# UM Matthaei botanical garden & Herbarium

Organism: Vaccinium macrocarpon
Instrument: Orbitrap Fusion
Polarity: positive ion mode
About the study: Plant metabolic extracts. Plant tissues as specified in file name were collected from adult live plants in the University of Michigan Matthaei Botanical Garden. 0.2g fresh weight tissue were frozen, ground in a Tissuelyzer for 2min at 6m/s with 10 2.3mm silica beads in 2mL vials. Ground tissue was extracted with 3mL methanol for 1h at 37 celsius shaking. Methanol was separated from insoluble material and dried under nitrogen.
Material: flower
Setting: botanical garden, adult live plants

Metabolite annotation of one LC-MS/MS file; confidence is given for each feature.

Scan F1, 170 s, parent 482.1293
123.044;50 = C7H7O2+
223.023;7 = C10H7O6+
233.044;6 = C12H9O5+
249.040;4
261.039;6 = C13H9O6+
267.050;11 = C12H11O7+
277.034;7 = C13H9O7+
279.049;3
295.045;18 = C13H11O8+
297.060;24 = C13H13O8+
313.055;100 = C13H13O9+
325.056;6 = C14H13O9+
429.081;5 = C21H17O10+ (loss of 2 H2O + NH3)
447.093;16 = C21H19O11+ (loss of H2O + NH3)
465.099;6
482.128;3 = precursor
Best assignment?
C21H24NO12+; most likely C21H20O12 as [M+NH4]+. No structure assigned. Likely class: Flavonoids. Confidence 0.99.

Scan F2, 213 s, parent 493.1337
123.044;100 = C7H7O2+
140.068;7
147.044;8 = C9H7O2+
165.054;67 = C9H9O3+
177.040;4
177.055;20 = C10H9O3+
195.066;4
207.065;10 = C11H11O4+
299.091;20 = C17H15O5+
317.102;91 = C17H17O6+
323.076;38 = C15H15O8+
331.081;22 = C17H15O7+
341.086;5 = C15H17O9+
353.087;6 = C16H17O9+
475.125;12 = C23H23O11+ (loss of H2O)
Identity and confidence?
Ion formula C23H25O12+; adduct and structure open. Confidence 0.99.

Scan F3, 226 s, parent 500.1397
111.044;4 = C6H7O2+
137.023;80 = C7H5O3+
139.039;17 = C7H7O3+
155.034;98 = C7H7O4+
167.034;100 = C8H7O4+
185.044;5 = C8H9O5+
281.066;3
299.076;4 = C13H15O8+
Identity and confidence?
C21H26NO13+; most likely C21H22O13 as [M+NH4]+. No structure assigned. Confidence 0.99.
Candidates for C21H22O13 [M+NH4]+, with the chance of each: O=C(O)Cc1c(O)cc(OC2OC(CO)C(O)C(O)C2O)cc1OC(=O)c1ccc(O)c(O)c1 15% | O=C(O)Cc1c(O)cc(O)cc1OC1OC(COC(=O)c2ccc(O)c(O)c2)C(O)C(O)C1O (in silico) 4% | not listed 81%

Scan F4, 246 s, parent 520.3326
87.044;9 = C4H7O2+
89.060;100 = C4H9O2+ from *CCOCCO
131.070;6 = C6H11O3+
133.086;90 = C6H13O3+ from *CCOCCOCCO
147.044;4
177.112;29 = C8H17O4+ from *CCOCCOCCOCCO
221.138;7 = C10H21O5+ from *CCOCCOCCOCCOCCO
503.306;14 = C22H47O12+ (loss of NH3)
What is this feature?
undecaethylene glycol, C22H46O12, [M+NH4]+, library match (level 2). SMILES OCCOCCOCCOCCOCCOCCOCCOCCOCCOCCOCCO. (Organic oxygen compounds > Organooxygen compounds)

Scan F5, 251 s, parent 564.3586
87.045;9 = C4H7O2+
89.060;100 = C4H9O2+
97.029;3
131.070;5 = C6H11O3+
133.086;87 = C6H13O3+
177.091;3
177.112;30 = C8H17O4+
205.086;4
221.138;5 = C10H21O5+
335.305;3
547.333;9 = C24H51O13+ (loss of NH3)
What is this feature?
Level 3: C24H50O13 | [M+NH4]+ | dodecaethylene glycol or isomer | OCCOCCOCCOCCOCCOCCOCCOCCOCCOCCOCCOCCO. Belongs to Organooxygen compounds.

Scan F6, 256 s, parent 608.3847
87.044;11 = C4H7O2+
89.060;100 = C4H9O2+
131.070;6
133.086;79 = C6H13O3+
177.112;26 = C8H17O4+
221.138;4 = C10H21O5+
591.358;7
Which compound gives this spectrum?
C26H54O14, [M+NH4]+: HO-PEG13-OH or an isomer (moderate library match). OCCOCCOCCOCCOCCOCCOCCOCCOCCOCCOCCOCCOCCO

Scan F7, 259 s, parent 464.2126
85.029;61 = C4H5O2+
91.039;6 = C3H7O3+
97.029;13 = C5H5O2+
109.029;4
127.039;35 = C6H7O3+
145.049;100 = C6H9O4+
163.060;32 = C6H11O5+
285.132;6
301.070;6
302.074;17
335.307;3
What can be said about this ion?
C20H34NO11+; most likely C20H30O11 as [M+NH4]+. No structure assigned. Likely class: Organooxygen compounds. Confidence 0.99.
Candidates for C20H30O11 [M+NH4]+, with the chance of each: OCC1OC(OCC2OC(OCCc3ccccc3)C(O)C(O)C2O)C(O)C(O)C1O 13% | Phenethyl sophoroside, OCC1OC(OC2C(OCCc3ccccc3)OC(CO)C(O)C2O)C(O)C(O)C1O 7% | not listed 80%

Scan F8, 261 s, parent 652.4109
87.045;12 = C4H7O2+
89.060;100 = C4H9O2+
131.070;4 = C6H11O3+
133.086;87 = C6H13O3+
175.097;5 = C8H15O4+
177.112;27 = C8H17O4+
221.138;3 = C10H21O5+
635.383;4
Best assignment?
C28H58O15, [M+NH4]+: HO-PEG14-OH or an isomer (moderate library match). OCCOCCOCCOCCOCCOCCOCCOCCOCCOCCOCCOCCOCCOCCO

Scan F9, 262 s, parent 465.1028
85.029;7 = C4H5O2+
303.050;100 = C15H11O7+
317.084;14
Identity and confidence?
C21H20O12, seen as [M+H]+. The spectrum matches Hyperoside, O=c1c(OC2OC(CO)C(O)C(O)C2O)c(-c2ccc(O)c(O)c2)oc2cc(O)cc(O)c12 (MSI level 2). Alternative with the same formula: Isoquercitroside (O=c1c(OC2OC(C(O)CO)C(O)C2O)c(-c2ccc(O)c(O)c2)oc2cc(O)cc(O)c12). Belongs to Phenylpropanoids and polyketides / Flavonoids.

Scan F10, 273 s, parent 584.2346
147.044;100 = C9H7O2+
148.048;4
165.055;6 = C9H9O3+
177.054;12 = C10H9O3+
195.065;9 = C10H11O4+
213.076;4 = C10H13O5+
341.102;30
359.113;6 = C19H19O7+
Identity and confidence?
C27H38NO13+; most likely C27H34O13 as [M+NH4]+. No structure assigned. Confidence 0.97.

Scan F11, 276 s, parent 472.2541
147.044;9 = C9H7O2+
187.111;8 = C13H15O+
201.127;11 = C14H17O+
205.122;4
219.137;5 = C14H19O2+
229.122;23 = C15H17O2+
247.133;100 = C15H19O3+
265.144;11 = C15H21O4+
What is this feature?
C23H38NO9+; most likely C23H34O9 as [M+NH4]+. No structure assigned. Likely class: Prenol lipids. Confidence 0.96.

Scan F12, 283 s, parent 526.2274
85.029;8 = C4H5O2+
131.049;25 = C9H7O+
137.060;12 = C8H9O2+
137.133;5 = C10H17+
145.050;4
147.044;6 = C9H7O2+
151.076;4
162.067;3
163.075;100 = C10H11O2+
175.075;9 = C11H11O2+
193.086;42 = C11H13O3+
299.128;7 = C18H19O4+
317.138;21
Annotation?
C25H36NO11+; most likely C25H32O11 as [M+NH4]+. No structure assigned. Confidence 0.99.
Candidates for C25H32O11 [M+NH4]+, with the chance of each: 4,7'-Epoxy-3'-methoxy-4',5,9,9'-lignanetetrol 9'-glucoside, COc1cc(C2Oc3c(O)cc(CCCO)cc3C2COC2OC(CO)C(O)C(O)C2O)ccc1O 6% | COc1cc(C2Oc3cc(CCCO)ccc3OC2COC2OC(CO)C(O)C(O)C2O)ccc1O (in silico) 4% | not listed 90%

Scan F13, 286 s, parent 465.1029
85.029;6 = C4H5O2+
91.039;3
285.076;10 = C16H13O5+
303.050;100 = C15H11O7+
303.084;7
333.060;18
Annotation?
Ion formula C21H21O12+; adduct and structure open. Likely class: Flavonoids. Confidence 1.00.

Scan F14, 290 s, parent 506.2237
57.034;5 = C3H5O+
69.034;4 = C4H5O+
73.029;15 = C3H5O2+
85.029;6 = C4H5O2+
97.029;12 = C5H5O2+
115.039;23 = C5H7O3+
127.039;6 = C6H7O3+
133.049;5 = C5H9O4+
144.065;4
145.050;6 = C6H9O4+
162.076;3
163.075;10 = C10H11O2+
195.101;100 = C11H15O3+
335.357;3
What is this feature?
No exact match. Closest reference: Gaultherin, COC(=O)c1ccccc1OC1OC(COC2OCC(O)C(O)C2O)C(O)C(O)C1O ([M+NH4]+ 464.1763), shifted by +42.0470 (+C3H6). That gives C22H32O12 ([M+NH4]+). The scaffold is a hypothesis.

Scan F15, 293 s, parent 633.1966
123.044;13 = C7H7O2+
135.044;13 = C8H7O2+
139.039;71 = C7H7O3+
163.039;97 = C9H7O3+
179.034;11 = C9H7O4+
181.086;100 = C10H13O3+
193.086;7 = C11H13O3+
221.081;10 = C12H13O4+
259.060;6 = C14H11O5+
273.076;8 = C15H13O5+
283.060;16 = C16H11O5+
287.055;6 = C15H11O6+
301.070;41 = C16H13O6+
301.107;24 = C17H17O5+
311.092;5 = C18H15O5+
313.107;8 = C18H17O5+
325.107;13 = C19H17O5+
329.102;30 = C18H17O6+
341.102;20 = C19H17O6+
343.116;22
463.139;20 = C26H23O8+
481.149;7 = C26H25O9+
Which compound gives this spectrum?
C34H33O12+; most likely C34H32O12 as [M+H]+. No structure assigned. Confidence 0.97.

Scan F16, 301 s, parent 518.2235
73.029;12 = C3H5O2+
85.029;33 = C4H5O2+
85.065;35 = C5H9O+
97.029;13 = C5H5O2+
105.033;6 = C7H5O+
115.039;12 = C5H7O3+
123.044;100 = C7H7O2+
127.039;18 = C6H7O3+
133.049;24 = C5H9O4+
145.050;57 = C6H9O4+
163.060;16 = C6H11O5+
219.054;7
247.048;14 = C12H9NO5+•
265.060;27
285.096;5
315.038;9
341.055;20
415.128;9
417.107;9
433.138;6
459.116;11
477.128;12
Best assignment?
C23H36NO12+; most likely C23H32O12 as [M+NH4]+. No structure assigned. Confidence 0.94.

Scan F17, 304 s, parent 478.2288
69.034;4
73.029;11 = C3H5O2+
85.029;17 = C4H5O2+
97.029;16 = C5H5O2+
115.039;14 = C5H7O3+
127.039;11 = C6H7O3+
133.050;22 = C5H9O4+
145.049;17 = C6H9O4+
149.096;9 = C10H13O+
163.060;5 = C6H11O5+
167.107;100 = C10H15O2+
335.387;5
What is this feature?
C21H36NO11+; most likely C21H32O11 as [M+NH4]+. No structure assigned. Confidence 1.00.
Candidates for C21H32O11 [M+NH4]+, with the chance of each: C=C(C)C1CC=C(C(=O)OC2OC(COC3OCC(O)C(O)C3O)C(O)C(O)C2O)CC1 5% | CC1(C)C2CC=C(C(=O)OC3OC(COC4OCC(O)C(O)C4O)C(O)C(O)C3O)C1C2 5% | not listed 90%

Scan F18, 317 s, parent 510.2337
71.050;59 = C4H7O+
82.906;7
85.029;78 = C4H5O2+
111.044;8 = C6H7O2+
129.054;56 = C6H9O3+
131.049;25 = C9H7O+
137.060;23 = C8H9O2+
147.065;17 = C6H11O4+
161.059;6 = C10H9O2+
163.075;100 = C10H11O2+
164.092;10 = C6H14NO4+
175.075;11 = C11H11O2+
193.085;32 = C11H13O3+
205.085;9 = C12H13O3+
217.086;8 = C13H13O3+
229.086;7 = C14H13O3+
297.113;8
315.122;7 = C18H19O5+
317.138;12 = C18H21O5+
323.127;9
341.138;5
439.178;6
Annotation?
C25H36NO10+; most likely C25H32O10 as [M+NH4]+. No structure assigned. Confidence 0.99.
Candidates for C25H32O10 [M+NH4]+, with the chance of each: Massonianoside B, COc1cc(C2Oc3c(O)cc(CCCO)cc3C2CO)ccc1OC1OC(C)C(O)C(O)C1O 16% | COc1cc(C2Oc3cc(CCCO)ccc3OC2COC2OC(C)C(O)C(O)C2O)ccc1O 5% | not listed 79%

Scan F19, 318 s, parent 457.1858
69.034;11 = C4H5O+
111.044;27 = C6H7O2+
131.049;12 = C9H7O+
137.059;30 = C8H9O2+
161.060;44 = C10H9O2+
162.068;12 = C10H10O2+•
163.075;30 = C10H11O2+
177.054;9 = C10H9O3+
179.070;7 = C10H11O3+
187.075;10 = C12H11O2+
205.086;10 = C12H13O3+
217.086;17 = C13H13O3+
285.113;33 = C17H17O4+
297.112;100 = C18H17O4+
297.143;9
309.111;7
311.127;17 = C19H19O4+
315.122;32 = C18H19O5+
323.127;21 = C20H19O4+
341.135;5
405.245;5
439.174;5 = C25H27O7+ (loss of H2O)
Which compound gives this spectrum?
Ion formula C25H29O8+; adduct and structure open. Confidence 0.93.

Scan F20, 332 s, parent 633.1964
123.044;39 = C7H7O2+
135.044;30 = C8H7O2+
139.039;100 = C7H7O3+
151.039;27 = C8H7O3+
163.039;73 = C9H7O3+
165.054;17 = C9H9O3+
181.086;59 = C10H13O3+
193.086;40 = C11H13O3+
205.085;15
271.060;17 = C15H11O5+
273.076;19 = C15H13O5+
283.059;9
289.070;14
291.086;19 = C15H15O6+
301.071;33 = C16H13O6+
303.087;10 = C16H15O6+
313.106;10
315.125;11
325.108;12 = C19H17O5+
343.117;37 = C19H19O6+
345.132;15
463.139;10 = C26H23O8+
Best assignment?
C34H33O12+; most likely C34H32O12 as [M+H]+. No structure assigned. Confidence 0.93.

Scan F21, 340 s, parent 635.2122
123.044;38 = C7H7O2+
139.039;43 = C7H7O3+
147.044;10 = C9H7O2+
151.039;9 = C8H7O3+
163.039;4
165.055;33 = C9H9O3+
181.087;4
183.101;10 = C10H15O3+
193.086;100 = C11H13O3+
205.086;5 = C12H13O3+
223.096;8
285.075;4
291.086;39 = C15H15O6+
303.086;26 = C16H15O6+
303.121;3
327.121;5
331.118;10 = C18H19O6+
345.133;96 = C19H21O6+
483.166;8 = C26H27O9+
What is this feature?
C34H35O12+; most likely C34H34O12 as [M+H]+. No structure assigned. Likely class: Flavonoids. Confidence 0.98.

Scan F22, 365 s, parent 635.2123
82.919;4
123.044;32 = C7H7O2+
139.039;14 = C7H7O3+
146.129;4
147.044;12 = C9H7O2+
151.039;5 = C8H7O3+
165.055;38 = C9H9O3+
181.086;6 = C10H13O3+
193.086;100 = C11H13O3+
205.087;5 = C12H13O3+
223.096;7 = C12H15O4+
291.085;10
303.086;35 = C16H15O6+
326.930;3
327.125;5
345.094;6
345.133;93 = C19H21O6+
What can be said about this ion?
C34H35O12+; most likely C34H34O12 as [M+H]+. No structure assigned. Likely class: Flavonoids. Confidence 0.99.

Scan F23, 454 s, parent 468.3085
86.097;6 = C5H12N+
104.107;83 = C5H14NO+
184.073;100 = C5H15NO4P+
285.243;3
450.296;14
468.309;36 = precursor
Best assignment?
lysophosphatidylcholine; LPC 14:0; C22H46NO7P; [M+H]+. Branching and the place of the chain on the backbone are not determined.

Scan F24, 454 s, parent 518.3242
86.097;8 = C5H12N+
104.107;82 = C5H14NO+
184.073;100 = C5H15NO4P+
500.313;10 = C26H47NO6P+ (loss of H2O)
518.324;26 = precursor
Annotation?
Fragments are those of a lysophosphatidylcholine. Mass fits LPC 18:3, C26H48NO7P, as [M+H]+.

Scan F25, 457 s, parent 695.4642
67.055;9 = C5H7+
79.055;10 = C6H7+
81.070;20 = C6H9+
83.086;6 = C6H11+
95.086;19 = C7H11+
107.085;8 = C8H11+
109.102;7 = C8H13+
119.085;8 = C9H11+
121.102;6 = C9H13+
135.116;11 = C10H15+
147.117;11 = C11H15+
159.116;8 = C12H15+
161.132;7 = C12H17+
238.818;7
243.212;7 = C18H27+
261.221;20 = C18H29O+
317.247;15
335.257;14
337.272;13
405.892;6
597.488;100 = C39H65O4+ (loss of H3PO4)
680.453;7
Annotation?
C39H68O8P+; most likely C39H67O8P as [M+H]+. No structure assigned. Likely class: Glycerophospholipids. Confidence 0.96.
